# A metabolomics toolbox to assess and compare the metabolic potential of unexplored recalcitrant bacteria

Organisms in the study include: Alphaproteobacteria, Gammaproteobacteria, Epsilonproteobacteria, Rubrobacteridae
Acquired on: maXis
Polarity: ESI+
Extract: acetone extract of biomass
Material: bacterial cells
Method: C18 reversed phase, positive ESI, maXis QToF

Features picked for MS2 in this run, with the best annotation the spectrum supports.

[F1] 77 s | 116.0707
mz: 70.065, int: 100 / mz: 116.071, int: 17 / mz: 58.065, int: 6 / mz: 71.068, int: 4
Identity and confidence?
Proline, O=C(O)C1CCCN1; C5H9NO2, [M+H]+. No standard was run. Estimated probability 0.92.
Fragment ions: m/z 58.065 C3H8N+ loss of C2H2O2; m/z 70.065 C4H8N+ pyrrolinium (proline/pyrrolidine immonium); m/z 116.071 C5H10NO2+ (precursor)
Candidates for C5H9NO2 [M+H]+, with the chance of each: 92% Proline, O=C(O)C1CCCN1; 8% none of these

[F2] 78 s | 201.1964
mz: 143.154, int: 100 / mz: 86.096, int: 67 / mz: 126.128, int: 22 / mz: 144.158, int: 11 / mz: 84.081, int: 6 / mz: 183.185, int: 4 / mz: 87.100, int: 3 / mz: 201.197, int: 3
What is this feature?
C11H25N2O+; most likely C11H24N2O as [M+H]+. No structure assigned. Estimated probability 0.99.
Fragment ions: m/z 84.081 C5H10N+ loss of C6H15NO; m/z 86.096 C5H12N+ loss of C6H13NO; m/z 126.128 C8H16N+ loss of C3H9NO; m/z 143.154 C8H19N2+ loss of C3H6O; m/z 183.185 C11H23N2+ loss of H2O; m/z 201.197 C11H25N2O+ (precursor)

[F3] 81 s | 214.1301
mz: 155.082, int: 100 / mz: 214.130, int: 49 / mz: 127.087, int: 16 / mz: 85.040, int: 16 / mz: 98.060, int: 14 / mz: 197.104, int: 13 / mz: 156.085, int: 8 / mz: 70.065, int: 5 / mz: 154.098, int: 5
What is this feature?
C8H16N5O2+; most likely C8H15N5O2 as [M+H]+. No structure assigned. Estimated probability 0.99.
Fragment ions: m/z 70.065 C4H8N+ loss of C4H8N4O2; m/z 85.040 C3H5N2O+ loss of C5H11N3O; m/z 98.060 C5H8NO+ loss of C3H8N4O; m/z 127.087 C6H11N2O+ loss of C2H5N3O; m/z 154.098 C7H12N3O+ loss of CH4N2O; m/z 155.082 C7H11N2O2+ loss of CH5N3; m/z 197.104 C8H13N4O2+ loss of NH3; m/z 214.130 C8H16N5O2+ (precursor)
Candidates for C8H15N5O2 [M+H]+, with the chance of each: 46% 2-[3-[(2S)-3,6-dioxopiperazin-2-yl]propyl]guanidine, NC(N)=NCCCC1NC(=O)CNC1=O; 54% none of these

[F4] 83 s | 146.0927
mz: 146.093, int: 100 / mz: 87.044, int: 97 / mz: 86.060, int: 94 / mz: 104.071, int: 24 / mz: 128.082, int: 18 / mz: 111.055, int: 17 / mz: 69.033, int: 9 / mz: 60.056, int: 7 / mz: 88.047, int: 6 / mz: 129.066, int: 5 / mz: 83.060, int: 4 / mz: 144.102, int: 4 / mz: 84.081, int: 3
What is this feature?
4-guanidinobutanoic acid, C5H11N3O2, [M+H]+, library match (level 2). SMILES N=C(N)NCCCC(=O)O.
Fragment ions: m/z 69.033 C4H5O+ loss of CH7N3O; m/z 83.060 C4H7N2+ loss of CH5NO2; m/z 86.060 C4H8NO+ loss of CH4N2O; m/z 87.044 C4H7O2+ loss of CH5N3; m/z 104.071 C4H10NO2+ loss of CH2N2; m/z 111.055 C5H7N2O+ loss of H2O + NH3; m/z 128.082 C5H10N3O+ loss of H2O; m/z 129.066 C5H9N2O2+ loss of NH3; m/z 146.093 C5H12N3O2+ (precursor)

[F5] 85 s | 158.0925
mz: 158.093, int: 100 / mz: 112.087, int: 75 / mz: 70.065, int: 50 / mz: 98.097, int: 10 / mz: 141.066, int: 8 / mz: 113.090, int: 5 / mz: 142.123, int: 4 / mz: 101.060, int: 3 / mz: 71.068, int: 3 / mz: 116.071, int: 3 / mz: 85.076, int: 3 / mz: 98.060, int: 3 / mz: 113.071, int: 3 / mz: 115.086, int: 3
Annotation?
C6H12N3O2+; most likely C6H11N3O2 as [M+H]+. No structure assigned. Estimated probability 0.96.
Fragment ions: m/z 70.065 C4H8N+ loss of C2H4N2O2; m/z 101.060 C5H9O2+ loss of CH3N3; m/z 112.087 C5H10N3+ loss of CH2O2; m/z 116.071 C5H10NO2+ loss of CH2N2; m/z 141.066 C6H9N2O2+ loss of NH3; m/z 158.093 C6H12N3O2+ (precursor)
Candidates for C6H11N3O2 [M+H]+, with the chance of each: 30% 2-amino-5-(cyanoamino)pentanoic acid, N#CNCCCC(N)C(=O)O; 23% NC1=NCCCC(C(=O)O)N1; 4% 2-amino-2-(propyliminomethylimino)acetic acid, CCCN=CN=C(N)C(=O)O; 43% none of these

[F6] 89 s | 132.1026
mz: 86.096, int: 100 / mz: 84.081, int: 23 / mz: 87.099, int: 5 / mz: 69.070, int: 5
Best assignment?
C6H14NO2+; most likely C6H13NO2 as [M+H]+. No structure assigned. Estimated probability 0.98.
Fragment ions: m/z 69.070 C5H9+ loss of CH5NO2; m/z 84.081 C5H10N+ loss of CH4O2; m/z 86.096 C5H12N+ loss of CH2O2
Candidates for C6H13NO2 [M+H]+, with the chance of each: 21% Leucine, CC(C)CC(N)C(=O)O; 7% Isoleucine, CCC(C)C(N)C(=O)O; 4% N-Methylvaline, CNC(C(=O)O)C(C)C; 68% none of these

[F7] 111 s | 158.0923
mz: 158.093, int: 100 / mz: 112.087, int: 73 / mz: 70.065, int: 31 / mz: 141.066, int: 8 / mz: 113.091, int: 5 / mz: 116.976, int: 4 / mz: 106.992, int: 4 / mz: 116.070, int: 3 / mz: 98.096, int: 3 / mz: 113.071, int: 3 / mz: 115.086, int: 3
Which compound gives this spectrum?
C6H12N3O2+; most likely C6H11N3O2 as [M+H]+. No structure assigned. Estimated probability 0.97.
Fragment ions: m/z 70.065 C4H8N+ loss of C2H4N2O2; m/z 112.087 C5H10N3+ loss of CH2O2; m/z 116.070 C5H10NO2+ loss of CH2N2; m/z 141.066 C6H9N2O2+ loss of NH3; m/z 158.093 C6H12N3O2+ (precursor)
Candidates for C6H11N3O2 [M+H]+, with the chance of each: 30% 2-amino-5-(cyanoamino)pentanoic acid, N#CNCCCC(N)C(=O)O; 23% NC1=NCCCC(C(=O)O)N1; 4% 2-amino-2-(propyliminomethylimino)acetic acid, CCCN=CN=C(N)C(=O)O; 43% none of these

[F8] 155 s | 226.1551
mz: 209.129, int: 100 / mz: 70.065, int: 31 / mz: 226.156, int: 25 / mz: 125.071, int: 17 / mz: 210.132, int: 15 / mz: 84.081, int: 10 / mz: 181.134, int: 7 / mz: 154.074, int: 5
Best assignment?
C11H20N3O2+; most likely C11H19N3O2 as [M+H]+. No structure assigned. Likely class: Carboxylic acids and derivatives. Estimated probability 0.82.
Fragment ions: m/z 70.065 C4H8N+ loss of C7H12N2O2; m/z 84.081 C5H10N+ loss of C6H10N2O2; m/z 125.071 C6H9N2O+ loss of C5H11NO; m/z 181.134 C10H17N2O+ loss of CH3NO; m/z 209.129 C11H17N2O2+ loss of NH3; m/z 226.156 C11H20N3O2+ (precursor)
Candidates for C11H19N3O2 [M+H]+, with the chance of each: 30% NCCCCC1NC(=O)C2CCCN2C1=O; 70% none of these
